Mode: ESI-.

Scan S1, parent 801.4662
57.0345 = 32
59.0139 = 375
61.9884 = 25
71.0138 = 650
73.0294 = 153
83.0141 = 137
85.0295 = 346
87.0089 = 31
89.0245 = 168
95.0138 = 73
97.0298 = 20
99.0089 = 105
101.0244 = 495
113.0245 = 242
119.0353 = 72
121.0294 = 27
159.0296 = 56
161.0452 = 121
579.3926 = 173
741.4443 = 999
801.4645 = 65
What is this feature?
Main product ions: 741.4443 C39H65O13-, 113.0245 C5H5O3-, 101.0244 C4H5O3-, 85.0295 C4H5O2-, 71.0138 C3H3O2-, 59.0139 C2H3O2-. Ion formula C41H69O15-; adduct and structure open. Class: Steroids and steroid derivatives. CE 27.5.

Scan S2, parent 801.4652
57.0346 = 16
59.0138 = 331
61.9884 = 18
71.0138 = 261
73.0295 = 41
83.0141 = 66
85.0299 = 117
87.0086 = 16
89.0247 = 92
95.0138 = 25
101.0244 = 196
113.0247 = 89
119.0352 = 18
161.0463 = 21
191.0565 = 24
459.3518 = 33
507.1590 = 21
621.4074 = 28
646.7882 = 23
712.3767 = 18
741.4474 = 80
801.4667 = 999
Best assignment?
Peaks explained: 101.0244 C4H5O3-, 85.0299 C4H5O2-, 71.0138 C3H3O2-, 59.0138 C2H3O2-. Ion formula C41H69O15-; adduct and structure open. CE 27.5.

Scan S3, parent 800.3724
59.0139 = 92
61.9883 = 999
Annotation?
Not annotated. CE 27.5.

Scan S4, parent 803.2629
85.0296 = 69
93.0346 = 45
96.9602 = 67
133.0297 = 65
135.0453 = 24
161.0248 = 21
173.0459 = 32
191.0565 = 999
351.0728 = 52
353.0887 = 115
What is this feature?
Unknown. CE 27.5.

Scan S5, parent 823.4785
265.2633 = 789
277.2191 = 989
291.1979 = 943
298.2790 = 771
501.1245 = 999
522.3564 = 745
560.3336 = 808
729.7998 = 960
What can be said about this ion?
No confident match or formula. CE 27.5.

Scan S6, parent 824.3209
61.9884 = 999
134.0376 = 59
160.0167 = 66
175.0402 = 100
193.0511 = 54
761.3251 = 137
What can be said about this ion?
No confident match or formula. CE 27.5.

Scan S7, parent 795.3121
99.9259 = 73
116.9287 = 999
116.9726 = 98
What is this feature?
No confident match or formula. CE 27.5.

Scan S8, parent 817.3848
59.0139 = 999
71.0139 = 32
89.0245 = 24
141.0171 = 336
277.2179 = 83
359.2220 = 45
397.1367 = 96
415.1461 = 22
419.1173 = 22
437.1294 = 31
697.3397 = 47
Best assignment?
Unassigned. CE 27.5.

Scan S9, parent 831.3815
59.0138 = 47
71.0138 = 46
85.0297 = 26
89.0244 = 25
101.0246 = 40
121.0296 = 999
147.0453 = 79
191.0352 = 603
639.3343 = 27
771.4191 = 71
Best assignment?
No confident match or formula. CE 27.5.

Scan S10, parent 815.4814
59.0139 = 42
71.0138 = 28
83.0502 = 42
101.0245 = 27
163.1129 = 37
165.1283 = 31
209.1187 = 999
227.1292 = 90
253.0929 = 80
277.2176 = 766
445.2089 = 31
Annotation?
Unassigned. CE 27.5.

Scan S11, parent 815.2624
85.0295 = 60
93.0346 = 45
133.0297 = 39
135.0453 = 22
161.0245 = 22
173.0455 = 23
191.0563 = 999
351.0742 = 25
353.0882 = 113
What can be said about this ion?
Unassigned. CE 27.5.

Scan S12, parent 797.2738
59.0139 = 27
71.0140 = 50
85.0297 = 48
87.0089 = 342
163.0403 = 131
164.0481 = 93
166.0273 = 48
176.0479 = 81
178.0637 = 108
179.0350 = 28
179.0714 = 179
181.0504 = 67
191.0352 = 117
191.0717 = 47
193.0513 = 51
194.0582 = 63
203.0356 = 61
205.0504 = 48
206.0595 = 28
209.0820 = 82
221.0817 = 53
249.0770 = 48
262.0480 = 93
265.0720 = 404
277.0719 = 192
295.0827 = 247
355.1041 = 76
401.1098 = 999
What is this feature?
Unknown. CE 27.5.

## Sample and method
Study organism: Crataegus pinnatifida
Instrument: Q Exactive
Data set: Reference metabolome of Crataegus pinnatifida, several tissues, redundant spectra removed
